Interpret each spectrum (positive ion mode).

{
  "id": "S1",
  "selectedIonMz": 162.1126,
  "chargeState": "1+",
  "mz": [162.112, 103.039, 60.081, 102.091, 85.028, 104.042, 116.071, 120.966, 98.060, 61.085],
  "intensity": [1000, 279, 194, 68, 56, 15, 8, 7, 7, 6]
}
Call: The ion is C7H16NO3+. Estimated probability 1.00. RT = 18 s.
Fragment ions: 60.081 C3H10N+ | 85.028 C4H5O2+ (C3H11NO lost) | 102.091 C5H12NO+ (C2H4O2 lost) | 103.039 C4H7O3+ (C3H9N lost) | 162.112 precursor

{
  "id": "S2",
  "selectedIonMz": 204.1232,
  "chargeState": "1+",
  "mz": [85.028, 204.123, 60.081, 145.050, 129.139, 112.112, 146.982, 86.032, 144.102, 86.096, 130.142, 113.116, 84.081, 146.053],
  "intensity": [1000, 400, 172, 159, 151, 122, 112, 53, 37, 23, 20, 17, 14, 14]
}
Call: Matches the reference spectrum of Acetylcarnitine. Formula C9H18NO4, ion [M]+, structure CC(=O)OC(CC(=O)O)C[N+](C)(C)C. Lipid shorthand: CAR 2:0. A positional isomer or stereoisomer could give the same spectrum. Class: Lipids and lipid-like molecules / Fatty Acyls. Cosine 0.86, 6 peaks. RT = 21 s.
Fragment ions: 60.081 C3H10N+ protonated trimethylamine | 85.028 C4H5O2+ acylcarnitine marker | 144.102 C7H14NO2+ (C2H4O2 lost) | 145.050 C6H9O4+ (C3H9N lost) | 204.123 precursor

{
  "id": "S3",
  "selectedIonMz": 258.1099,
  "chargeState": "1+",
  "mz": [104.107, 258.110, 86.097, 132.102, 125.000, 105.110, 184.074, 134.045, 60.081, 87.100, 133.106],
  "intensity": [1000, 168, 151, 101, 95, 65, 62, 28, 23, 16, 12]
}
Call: [M]+ of Glycero-3-phosphocholine (C8H21NO6P); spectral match. C[N+](C)(C)CCOP(=O)(O)OCC(O)CO. Compound class: Glycerophospholipids. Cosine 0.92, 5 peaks. RT = 29 s.
Fragment ions: 60.081 C3H10N+ | 86.097 C5H12N+ | 104.107 C5H14NO+ | 125.000 C2H6O4P+ | 184.074 C5H15NO4P+ (C3H6O2 lost) | 258.110 precursor

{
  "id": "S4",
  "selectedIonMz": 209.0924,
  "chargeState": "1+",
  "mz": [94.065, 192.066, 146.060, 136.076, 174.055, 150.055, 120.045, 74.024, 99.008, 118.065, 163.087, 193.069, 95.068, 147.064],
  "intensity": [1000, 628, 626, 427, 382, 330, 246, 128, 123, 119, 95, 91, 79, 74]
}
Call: C10H12N2O3, seen as [M+H]+. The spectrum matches Kynurenine, C(=O)(CC(N)C(=O)O)c1ccccc1N (MSI level 2). Class: Organooxygen compounds. RT = 30 s.
Fragment ions: 74.024 C2H4NO2+ | 94.065 C6H8N+ | 99.008 C4H3O3+ | 118.065 C8H8N+ (C2H5NO3 lost) | 120.045 C7H6NO+ (C3H7NO2 lost) | 136.076 C8H10NO+ (C2H3NO2 lost) | 146.060 C9H8NO+ (CH5NO2 lost) | 150.055 C8H8NO2+ (C2H5NO lost) | 163.087 C9H11N2O+ (CH2O2 lost) | 174.055 C10H8NO2+ (H2O + NH3 lost) | 192.066 C10H10NO3+ (NH3 lost)

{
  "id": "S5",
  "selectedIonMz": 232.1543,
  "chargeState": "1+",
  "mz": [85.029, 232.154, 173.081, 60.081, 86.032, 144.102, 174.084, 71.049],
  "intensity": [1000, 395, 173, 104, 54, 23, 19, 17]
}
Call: [M+H]+ of CAR 4:0, C11H21NO4; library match, given at the level the spectrum supports. (acylcarnitine). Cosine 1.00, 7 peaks. RT = 38 s.
Fragment ions: 60.081 C3H10N+ | 71.049 C4H7O+ | 85.029 C4H5O2+ | 144.102 C7H14NO2+ (C4H8O2 lost) | 173.081 C8H13O4+ (C3H9N lost) | 232.154 precursor

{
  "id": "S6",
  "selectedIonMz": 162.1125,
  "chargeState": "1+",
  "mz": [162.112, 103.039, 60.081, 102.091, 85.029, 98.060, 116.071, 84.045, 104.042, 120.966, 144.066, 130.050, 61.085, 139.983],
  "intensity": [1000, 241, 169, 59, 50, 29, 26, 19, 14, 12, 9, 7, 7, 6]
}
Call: The ion is C7H16NO3+. Estimated probability 1.00. RT = 39 s.
Fragment ions: 60.081 C3H10N+ | 84.045 C4H6NO+ (C3H10O2 lost) | 85.029 C4H5O2+ (C3H11NO lost) | 98.060 C5H8NO+ (C2H8O2 lost) | 102.091 C5H12NO+ (C2H4O2 lost) | 103.039 C4H7O3+ (C3H9N lost) | 116.071 C5H10NO2+ (C2H6O lost) | 162.112 precursor

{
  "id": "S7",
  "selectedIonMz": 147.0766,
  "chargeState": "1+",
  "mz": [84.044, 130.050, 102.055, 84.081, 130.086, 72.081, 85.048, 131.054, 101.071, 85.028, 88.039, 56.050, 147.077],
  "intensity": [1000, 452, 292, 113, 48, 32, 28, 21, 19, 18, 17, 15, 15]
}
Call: Level 2: Glutamine | C5H10N2O3 | [M+H]+ | N=C(O)CCC(N)C(=O)O. (Carboxylic acids and derivatives). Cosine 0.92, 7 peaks. RT = 43 s.
Fragment ions: 56.050 C3H6N+ (C2H5NO3 lost) | 84.044 C4H6NO+ (CH5NO2 lost) | 85.028 C4H5O2+ (CH6N2O lost) | 101.071 C4H9N2O+ (CH2O2 lost) | 102.055 C4H8NO2+ (CH3NO lost) | 130.050 C5H8NO3+ (NH3 lost) | 147.077 precursor

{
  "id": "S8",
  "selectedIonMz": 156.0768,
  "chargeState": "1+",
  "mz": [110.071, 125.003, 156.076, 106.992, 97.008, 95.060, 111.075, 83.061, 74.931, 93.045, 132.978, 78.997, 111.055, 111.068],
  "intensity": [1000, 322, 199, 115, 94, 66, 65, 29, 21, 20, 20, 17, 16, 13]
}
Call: C6H9N3O2, seen as [M+H]+; assigned to histidine, NC(Cc1c[nH]cn1)C(=O)O. Likely class: Carboxylic acids and derivatives. Estimated probability 0.94. RT = 46 s.
Fragment ions: 95.060 C5H7N2+ (CH3NO2 lost) | 110.071 C5H8N3+ histidine immonium | 156.076 precursor
Possible structures for C6H9N3O2 [M+H]+ (probability): 0.94 histidine, NC(Cc1c[nH]cn1)C(=O)O | 0.06 not listed

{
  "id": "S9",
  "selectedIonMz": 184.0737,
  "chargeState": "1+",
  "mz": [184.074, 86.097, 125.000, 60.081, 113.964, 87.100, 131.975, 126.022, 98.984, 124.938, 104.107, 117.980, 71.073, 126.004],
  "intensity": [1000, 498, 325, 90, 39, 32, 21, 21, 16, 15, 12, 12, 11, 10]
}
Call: Phosphocholine, C5H15NO4P, [M]+, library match (level 2). SMILES C[N+](C)(C)CCOP(=O)(O)O. Compound class: Organic nitrogen compounds > Organonitrogen compounds. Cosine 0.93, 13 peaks. RT = 47 s.
Fragment ions: 60.081 C3H10N+ protonated trimethylamine | 86.097 C5H12N+ (H3PO4 lost) | 98.984 H4O4P+ (C5H11N lost) | 104.107 C5H14NO+ choline | 125.000 C2H6O4P+ (C3H9N lost) | 184.074 precursor

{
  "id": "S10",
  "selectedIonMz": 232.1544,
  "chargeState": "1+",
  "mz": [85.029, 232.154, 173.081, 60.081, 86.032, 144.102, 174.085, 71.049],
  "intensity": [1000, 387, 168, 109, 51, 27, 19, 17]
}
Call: C11H21NO4, seen as [M+H]+: CAR 4:0. Class: acylcarnitine. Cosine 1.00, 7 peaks. RT = 48 s.
Fragment ions: 60.081 C3H10N+ | 71.049 C4H7O+ | 85.029 C4H5O2+ | 144.102 C7H14NO2+ (C4H8O2 lost) | 173.081 C8H13O4+ (C3H9N lost) | 232.154 precursor

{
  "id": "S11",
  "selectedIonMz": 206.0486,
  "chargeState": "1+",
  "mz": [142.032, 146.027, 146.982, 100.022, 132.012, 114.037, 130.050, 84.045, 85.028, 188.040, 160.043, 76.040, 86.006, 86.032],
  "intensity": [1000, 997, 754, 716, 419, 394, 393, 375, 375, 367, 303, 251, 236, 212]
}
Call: The ion is C7H12NO4S+. Likely class: Carboxylic acids and derivatives. Estimated probability 0.99. RT = 49 s.
Fragment ions: 76.040 C2H6NO2+ | 84.045 C4H6NO+ | 85.028 C4H5O2+ | 86.006 C3H4NS+ | 100.022 C4H6NS+ | 114.037 C5H8NS+ (C2H4O4 lost) | 130.050 C5H8NO3+ (C2H4OS lost) | 132.012 C4H6NO2S+ (C3H6O2 lost) | 142.032 C6H8NOS+ (CH2O2 + H2O lost) | 146.027 C5H8NO2S+ (C2H4O2 lost) | 160.043 C6H10NO2S+ (CH2O2 lost)
Possible structures for C7H11NO4S [M+H]+ (probability): 0.08 O=C(O)CCC1NC(C(=O)O)CS1 (in silico) | 0.07 CC(C(=O)O)C1NC(C(=O)O)CS1 (in silico) | 0.85 not listed

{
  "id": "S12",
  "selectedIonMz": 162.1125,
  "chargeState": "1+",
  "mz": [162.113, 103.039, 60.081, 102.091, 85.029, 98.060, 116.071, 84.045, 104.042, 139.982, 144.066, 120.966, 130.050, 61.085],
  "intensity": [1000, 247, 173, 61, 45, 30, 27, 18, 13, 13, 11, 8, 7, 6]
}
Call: The ion is C7H16NO3+. Estimated probability 1.00. RT = 50 s.
Fragment ions: 60.081 C3H10N+ | 84.045 C4H6NO+ (C3H10O2 lost) | 85.029 C4H5O2+ (C3H11NO lost) | 98.060 C5H8NO+ (C2H8O2 lost) | 102.091 C5H12NO+ (C2H4O2 lost) | 103.039 C4H7O3+ (C3H9N lost) | 116.071 C5H10NO2+ (C2H6O lost) | 162.113 precursor

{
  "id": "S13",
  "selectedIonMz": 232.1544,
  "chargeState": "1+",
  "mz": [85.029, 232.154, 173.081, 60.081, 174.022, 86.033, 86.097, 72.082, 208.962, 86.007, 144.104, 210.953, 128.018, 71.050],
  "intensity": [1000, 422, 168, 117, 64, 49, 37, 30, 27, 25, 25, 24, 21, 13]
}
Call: Lipid CAR 4:0 (C11H21NO4, [M+H]+), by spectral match. Compound class: acylcarnitine. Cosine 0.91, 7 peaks. RT = 59 s.
Fragment ions: 60.081 C3H10N+ | 71.050 C4H7O+ | 85.029 C4H5O2+ | 173.081 C8H13O4+ (C3H9N lost) | 232.154 precursor

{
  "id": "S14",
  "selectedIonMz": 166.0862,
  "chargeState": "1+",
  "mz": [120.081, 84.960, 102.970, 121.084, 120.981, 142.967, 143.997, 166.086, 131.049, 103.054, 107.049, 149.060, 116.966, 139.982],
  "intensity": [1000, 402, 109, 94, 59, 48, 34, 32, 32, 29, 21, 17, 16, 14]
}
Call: Likely formula C9H11NO2 ([M+H]+, ion C9H12NO2+). Estimated probability 0.97. RT = 61 s.
Fragment ions: 120.081 C8H10N+ (CH2O2 lost) | 166.086 precursor
Possible structures for C9H11NO2 [M+H]+ (probability): 0.41 Phenylalanine, NC(Cc1ccccc1)C(=O)O | 0.59 not listed

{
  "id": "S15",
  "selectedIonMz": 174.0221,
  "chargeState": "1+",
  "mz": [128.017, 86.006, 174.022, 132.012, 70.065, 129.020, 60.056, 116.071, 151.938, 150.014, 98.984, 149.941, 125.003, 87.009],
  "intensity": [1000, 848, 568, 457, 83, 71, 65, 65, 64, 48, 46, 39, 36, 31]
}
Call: Likely formula C6H7NO3S ([M+H]+, ion C6H8NO3S+). Estimated probability 0.75. RT = 61 s.
Fragment ions: 70.065 C4H8N+ | 86.006 C3H4NS+ (C3H4O3 lost) | 128.017 C5H6NOS+ (CH2O2 lost) | 132.012 C4H6NO2S+ (C2H2O lost) | 174.022 precursor
Possible structures for C6H7NO3S [M+H]+ (probability): 0.21 CC(=O)C1=NC(C(=O)O)CS1 (in silico) | 0.07 7-oxo-4-thia-1-azabicyclo[3.2.0]heptane-2-carboxylic acid, O=C(O)C1CSC2CC(=O)N21 | 0.72 not listed

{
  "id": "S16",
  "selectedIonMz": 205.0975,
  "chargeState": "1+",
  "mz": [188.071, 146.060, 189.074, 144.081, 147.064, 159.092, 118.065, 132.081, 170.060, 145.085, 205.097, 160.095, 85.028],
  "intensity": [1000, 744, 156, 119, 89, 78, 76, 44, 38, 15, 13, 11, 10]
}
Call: C11H12N2O2, seen as [M+H]+. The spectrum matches Tryptophan, C(N)(Cc1c[nH]c2ccccc12)C(=O)O (MSI level 2). The isomer O=C(O)CNCc1c[nH]c2ccccc12 fits about as well. Belongs to Organoheterocyclic compounds > Indoles and derivatives. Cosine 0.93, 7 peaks. RT = 62 s.
Fragment ions: 118.065 C8H8N+ (C3H5NO2 lost) | 132.081 C9H10N+ (C2H3NO2 lost) | 144.081 C10H10N+ (CH3NO2 lost) | 146.060 C9H8NO+ (C2H5NO lost) | 159.092 C10H11N2+ (CH2O2 lost) | 170.060 C11H8NO+ (H2O + NH3 lost) | 188.071 C11H10NO2+ (NH3 lost) | 205.097 precursor

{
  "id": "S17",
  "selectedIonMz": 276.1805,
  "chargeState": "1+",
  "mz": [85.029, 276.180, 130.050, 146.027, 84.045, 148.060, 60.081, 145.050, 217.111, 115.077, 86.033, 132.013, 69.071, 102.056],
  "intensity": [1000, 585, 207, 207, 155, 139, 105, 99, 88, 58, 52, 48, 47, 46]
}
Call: acylcarnitine; CAR 6:0;O; C13H25NO5; [M+H]+. RT = 65 s.
Fragment ions: 60.081 C3H10N+ | 69.071 C5H9+ | 84.045 C4H6NO+ | 85.029 C4H5O2+ | 102.056 C4H8NO2+ | 130.050 C5H8NO3+ | 145.050 C6H9O4+ | 148.060 C5H10NO4+ | 276.180 precursor

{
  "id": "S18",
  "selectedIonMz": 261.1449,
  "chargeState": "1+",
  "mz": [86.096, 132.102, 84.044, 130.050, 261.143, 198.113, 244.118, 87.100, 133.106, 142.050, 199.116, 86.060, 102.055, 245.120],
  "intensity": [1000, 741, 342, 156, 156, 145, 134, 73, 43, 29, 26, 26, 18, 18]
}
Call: C11H20N2O5, seen as [M+H]+. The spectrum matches gamma-Glutamylleucine, CC(C)CC(N=C(O)CCC(N)C(=O)O)C(=O)O (MSI level 2). A positional isomer or stereoisomer could give the same spectrum. Belongs to Organic acids and derivatives > Carboxylic acids and derivatives. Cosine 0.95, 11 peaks. RT = 67 s.
Fragment ions: 84.044 C4H6NO+ | 86.060 C4H8NO+ | 86.096 C5H12N+ | 102.055 C4H8NO2+ | 130.050 C5H8NO3+ | 132.102 C6H14NO2+ | 142.050 C6H8NO3+ | 198.113 C10H16NO3+ (CH5NO2 lost) | 244.118 C11H18NO5+ (NH3 lost) | 261.143 precursor

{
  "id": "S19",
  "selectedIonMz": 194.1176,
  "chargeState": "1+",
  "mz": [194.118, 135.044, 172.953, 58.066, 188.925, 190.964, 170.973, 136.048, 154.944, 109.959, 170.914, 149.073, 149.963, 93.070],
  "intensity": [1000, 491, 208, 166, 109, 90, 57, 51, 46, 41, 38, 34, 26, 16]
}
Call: Likely formula C11H15NO2 ([M+H]+, ion C11H16NO2+). Estimated probability 0.94. RT = 69 s.
Fragment ions: 58.066 C3H8N+ | 135.044 C8H7O2+ (C3H9N lost) | 194.118 precursor

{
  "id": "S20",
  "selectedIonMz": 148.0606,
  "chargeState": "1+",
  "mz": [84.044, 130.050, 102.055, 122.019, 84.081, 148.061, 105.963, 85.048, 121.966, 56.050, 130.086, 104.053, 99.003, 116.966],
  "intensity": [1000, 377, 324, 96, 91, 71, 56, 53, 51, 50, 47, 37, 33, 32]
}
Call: C5H9NO4, seen as [M+H]+; assigned to glutamic acid, NC(CCC(=O)O)C(=O)O. Likely class: Carboxylic acids and derivatives. Estimated probability 0.91. RT = 69 s.
Fragment ions: 56.050 C3H6N+ (C2H4O4 lost) | 84.044 C4H6NO+ (CH2O2 + H2O lost) | 102.055 C4H8NO2+ (CH2O2 lost) | 130.050 C5H8NO3+ (H2O lost) | 148.061 precursor
Possible structures for C5H9NO4 [M+H]+ (probability): 0.91 glutamic acid, NC(CCC(=O)O)C(=O)O | 0.09 not listed

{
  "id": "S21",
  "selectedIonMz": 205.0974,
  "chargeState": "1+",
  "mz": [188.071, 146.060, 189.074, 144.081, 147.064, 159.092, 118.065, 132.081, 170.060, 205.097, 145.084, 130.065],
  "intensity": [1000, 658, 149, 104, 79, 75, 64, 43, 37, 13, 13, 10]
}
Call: C11H12N2O2, seen as [M+H]+. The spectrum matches Tryptophan, c1(CC(N)C(=O)O)c[nH]c2ccccc12 (MSI level 2). Alternative with the same formula: O=C(O)CNCc1c[nH]c2ccccc12. Class: Organoheterocyclic compounds / Indoles and derivatives. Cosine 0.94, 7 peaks. RT = 72 s.
Fragment ions: 118.065 C8H8N+ (C3H5NO2 lost) | 130.065 C9H8N+ (C2H5NO2 lost) | 132.081 C9H10N+ (C2H3NO2 lost) | 144.081 C10H10N+ (CH3NO2 lost) | 146.060 C9H8NO+ (C2H5NO lost) | 159.092 C10H11N2+ (CH2O2 lost) | 170.060 C11H8NO+ (H2O + NH3 lost) | 188.071 C11H10NO2+ (NH3 lost) | 205.097 precursor

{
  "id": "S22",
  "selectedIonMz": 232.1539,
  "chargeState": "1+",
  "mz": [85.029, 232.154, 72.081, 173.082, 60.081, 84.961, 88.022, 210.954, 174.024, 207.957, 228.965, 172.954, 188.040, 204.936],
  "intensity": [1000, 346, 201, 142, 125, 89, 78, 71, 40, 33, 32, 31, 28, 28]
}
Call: Lipid: CAR 4:0 (C11H21NO4, [M+H]+). RT = 73 s.
Fragment ions: 60.081 C3H10N+ | 72.081 C4H10N+ | 85.029 C4H5O2+ | 173.082 C8H13O4+ (C3H9N lost) | 232.154 precursor

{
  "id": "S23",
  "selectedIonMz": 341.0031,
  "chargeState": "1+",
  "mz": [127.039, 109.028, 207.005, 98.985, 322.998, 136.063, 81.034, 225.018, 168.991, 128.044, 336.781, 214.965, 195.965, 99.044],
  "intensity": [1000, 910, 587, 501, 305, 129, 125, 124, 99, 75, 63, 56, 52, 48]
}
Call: Likely formula C6H14O12P2 ([M+H]+, ion C6H15O12P2+). Likely class: Organooxygen compounds. Estimated probability 0.97. RT = 73 s.
Fragment ions: 81.034 C5H5O+ | 98.985 H4O4P+ | 99.044 C5H7O2+ | 109.028 C6H5O2+ | 127.039 C6H7O3+ | 168.991 C3H6O6P+
Possible structures for C6H14O12P2 [M+H]+ (probability): 0.16 1,6-di-O-phosphono-fructose, O=C(COP(=O)(O)O)C(O)C(O)C(O)COP(=O)(O)O | 0.14 Fosfructose, O=P(O)(O)OCC1OC(O)(COP(=O)(O)O)C(O)C1O | 0.09 1D-Myo-inositol 1,3-bisphosphate, O=P(O)(O)OC1C(O)C(O)C(O)C(OP(=O)(O)O)C1O | 0.07 Glucose-1,6-diphosphate, O=P(O)(O)OCC1OC(OP(=O)(O)O)C(O)C(O)C1O | 0.04 O=P(O)(O)OCC1OC(O)C(OP(=O)(O)O)C(O)C1O (in silico) | 0.50 not listed

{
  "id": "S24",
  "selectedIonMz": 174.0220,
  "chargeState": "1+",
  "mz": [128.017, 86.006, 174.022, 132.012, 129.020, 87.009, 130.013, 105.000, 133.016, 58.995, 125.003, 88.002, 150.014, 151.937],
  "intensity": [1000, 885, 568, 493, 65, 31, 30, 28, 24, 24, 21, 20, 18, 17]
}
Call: Likely formula C6H7NO3S ([M+H]+, ion C6H8NO3S+). Estimated probability 0.77. RT = 78 s.
Fragment ions: 86.006 C3H4NS+ (C3H4O3 lost) | 128.017 C5H6NOS+ (CH2O2 lost) | 132.012 C4H6NO2S+ (C2H2O lost) | 174.022 precursor
Possible structures for C6H7NO3S [M+H]+ (probability): 0.21 CC(=O)C1=NC(C(=O)O)CS1 (in silico) | 0.07 7-oxo-4-thia-1-azabicyclo[3.2.0]heptane-2-carboxylic acid, O=C(O)C1CSC2CC(=O)N21 | 0.72 not listed

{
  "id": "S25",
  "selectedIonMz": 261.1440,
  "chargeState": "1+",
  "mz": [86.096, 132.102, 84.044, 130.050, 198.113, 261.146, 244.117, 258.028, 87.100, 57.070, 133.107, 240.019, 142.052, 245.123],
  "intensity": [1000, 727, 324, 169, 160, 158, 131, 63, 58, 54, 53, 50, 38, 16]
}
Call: [M+H]+ of gamma-Glutamylleucine (C11H20N2O5); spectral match. CC(C)CC(N=C(O)CCC(N)C(=O)O)C(=O)O Isomers are not excluded. Belongs to Organic acids and derivatives / Carboxylic acids and derivatives. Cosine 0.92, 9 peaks. RT = 78 s.
Fragment ions: 84.044 C4H6NO+ | 86.096 C5H12N+ | 130.050 C5H8NO3+ | 132.102 C6H14NO2+ | 198.113 C10H16NO3+ (CH5NO2 lost) | 244.117 C11H18NO5+ (NH3 lost) | 261.146 precursor

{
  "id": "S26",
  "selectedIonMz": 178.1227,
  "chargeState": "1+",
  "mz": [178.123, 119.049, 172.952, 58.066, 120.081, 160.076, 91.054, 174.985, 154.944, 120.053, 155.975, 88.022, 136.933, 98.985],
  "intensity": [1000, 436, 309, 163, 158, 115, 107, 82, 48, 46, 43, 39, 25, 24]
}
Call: The ion is C11H16NO+. Likely class: Benzene and substituted derivatives. Estimated probability 0.99. RT = 80 s.
Fragment ions: 58.066 C3H8N+ | 91.054 C7H7+ (C4H9NO lost) | 119.049 C8H7O+ (C3H9N lost) | 120.081 C8H10N+ (C3H6O lost) | 178.123 precursor
Possible structures for C11H16NO [M]+ (probability): 0.28 (2-formylphenyl)methyl-trimethylazanium, C[N+](C)(C)Cc1ccccc1C=O | 0.22 (3-formylphenyl)methyl-trimethylazanium, C[N+](C)(C)Cc1cccc(C=O)c1 | 0.10 trimethyl(phenacyl)azanium, C[N+](C)(C)CC(=O)c1ccccc1 | 0.40 not listed

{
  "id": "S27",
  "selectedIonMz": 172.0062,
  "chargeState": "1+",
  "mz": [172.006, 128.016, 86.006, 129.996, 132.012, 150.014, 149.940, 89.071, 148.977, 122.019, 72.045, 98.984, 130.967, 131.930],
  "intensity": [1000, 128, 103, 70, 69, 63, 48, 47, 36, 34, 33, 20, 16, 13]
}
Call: Likely formula C6H5NO3S ([M+H]+, ion C6H6NO3S+). Estimated probability 0.94. RT = 84 s.
Fragment ions: 72.045 C3H6NO+ (C3O2S lost) | 86.006 C3H4NS+ (C3H2O3 lost) | 128.016 C5H6NOS+ (CO2 lost) | 129.996 C4H4NO2S+ (C2H2O lost) | 172.006 precursor
Possible structures for C6H5NO3S [M+H]+ (probability): 0.30 2-acetyl-1,3-thiazole-5-carboxylic acid, CC(=O)c1ncc(C(=O)O)s1 | 0.70 not listed

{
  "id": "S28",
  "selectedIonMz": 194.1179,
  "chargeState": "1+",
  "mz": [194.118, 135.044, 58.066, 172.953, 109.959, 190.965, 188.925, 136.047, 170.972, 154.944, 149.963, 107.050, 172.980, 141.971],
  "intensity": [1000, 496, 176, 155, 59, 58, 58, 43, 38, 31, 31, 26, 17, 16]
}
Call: The ion is C11H16NO2+. Estimated probability 0.99. RT = 85 s.
Fragment ions: 58.066 C3H8N+ | 107.050 C7H7O+ (C4H9NO lost) | 135.044 C8H7O2+ (C3H9N lost) | 194.118 precursor

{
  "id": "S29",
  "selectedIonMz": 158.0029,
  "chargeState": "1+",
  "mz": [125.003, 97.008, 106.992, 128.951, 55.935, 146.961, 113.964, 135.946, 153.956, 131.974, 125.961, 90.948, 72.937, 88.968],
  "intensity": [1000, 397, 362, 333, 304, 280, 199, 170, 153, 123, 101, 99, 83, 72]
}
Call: No annotation. RT = 90 s

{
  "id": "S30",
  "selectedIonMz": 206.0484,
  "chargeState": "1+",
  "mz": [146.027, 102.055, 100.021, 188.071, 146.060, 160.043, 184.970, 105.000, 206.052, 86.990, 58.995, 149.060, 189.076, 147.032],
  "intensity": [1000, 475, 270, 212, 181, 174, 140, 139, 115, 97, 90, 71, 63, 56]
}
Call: Likely formula C7H11NO4S ([M+H]+, ion C7H12NO4S+). Likely class: Carboxylic acids and derivatives. Estimated probability 0.99. RT = 93 s.
Fragment ions: 58.995 C2H3S+ | 86.990 C3H3OS+ | 100.021 C4H6NS+ | 102.055 C4H8NO2+ | 105.000 C3H5O2S+ | 146.027 C5H8NO2S+ (C2H4O2 lost) | 160.043 C6H10NO2S+ (CH2O2 lost)
Possible structures for C7H11NO4S [M+H]+ (probability): 0.08 CC1(CC(=O)O)NC(C(=O)O)CS1 (in silico) | 0.04 COC(=O)C1(C)NC(C(=O)O)CS1 (in silico) | 0.88 not listed

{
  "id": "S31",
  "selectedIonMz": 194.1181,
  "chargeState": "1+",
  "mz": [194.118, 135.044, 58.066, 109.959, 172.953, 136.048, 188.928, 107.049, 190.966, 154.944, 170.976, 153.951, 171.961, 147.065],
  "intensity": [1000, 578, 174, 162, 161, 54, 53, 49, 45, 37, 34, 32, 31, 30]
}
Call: The ion is C11H16NO2+. Estimated probability 0.99. RT = 100 s.
Fragment ions: 58.066 C3H8N+ | 107.049 C7H7O+ (C4H9NO lost) | 135.044 C8H7O2+ (C3H9N lost) | 194.118 precursor

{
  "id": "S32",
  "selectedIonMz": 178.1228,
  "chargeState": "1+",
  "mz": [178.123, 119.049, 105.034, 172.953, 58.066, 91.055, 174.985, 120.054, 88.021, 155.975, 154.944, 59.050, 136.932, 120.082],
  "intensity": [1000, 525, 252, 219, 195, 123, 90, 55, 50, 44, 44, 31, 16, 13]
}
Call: The ion is C11H16NO+. Likely class: Benzene and substituted derivatives. Estimated probability 0.99. RT = 101 s.
Fragment ions: 58.066 C3H8N+ | 59.050 C3H7O+ | 91.055 C7H7+ (C4H9NO lost) | 105.034 C7H5O+ (C4H11N lost) | 119.049 C8H7O+ (C3H9N lost) | 178.123 precursor
Possible structures for C11H16NO [M]+ (probability): 0.28 (2-formylphenyl)methyl-trimethylazanium, C[N+](C)(C)Cc1ccccc1C=O | 0.22 (3-formylphenyl)methyl-trimethylazanium, C[N+](C)(C)Cc1cccc(C=O)c1 | 0.10 trimethyl(phenacyl)azanium, C[N+](C)(C)CC(=O)c1ccccc1 | 0.40 not listed

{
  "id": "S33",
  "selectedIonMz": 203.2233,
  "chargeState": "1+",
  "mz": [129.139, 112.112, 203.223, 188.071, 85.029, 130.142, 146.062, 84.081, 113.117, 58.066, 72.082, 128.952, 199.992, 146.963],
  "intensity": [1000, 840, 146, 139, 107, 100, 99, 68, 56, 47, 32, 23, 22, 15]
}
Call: [M+H]+, C10H26N4, NCCCNCCCCNCCCN, Spermine [level 2]. Compound class: Organonitrogen compounds. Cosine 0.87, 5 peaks. RT = 102 s.
Fragment ions: 58.066 C3H8N+ | 72.082 C4H10N+ | 84.081 C5H10N+ | 129.139 C7H17N2+ (C3H10N2 lost) | 203.223 precursor

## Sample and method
Organism or sample type: Mus musculus
Acquired on: Q-Exactive
Preparation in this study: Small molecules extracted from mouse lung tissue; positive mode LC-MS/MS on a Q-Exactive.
Material: lung tissue
Method: positive mode LC-MS/MS, Q-Exactive
Medium: high-fat diet
Genotype: LDLR knockout
Dataset: Mouse Lung Tissue Extract
Tags: Mouse, Lung
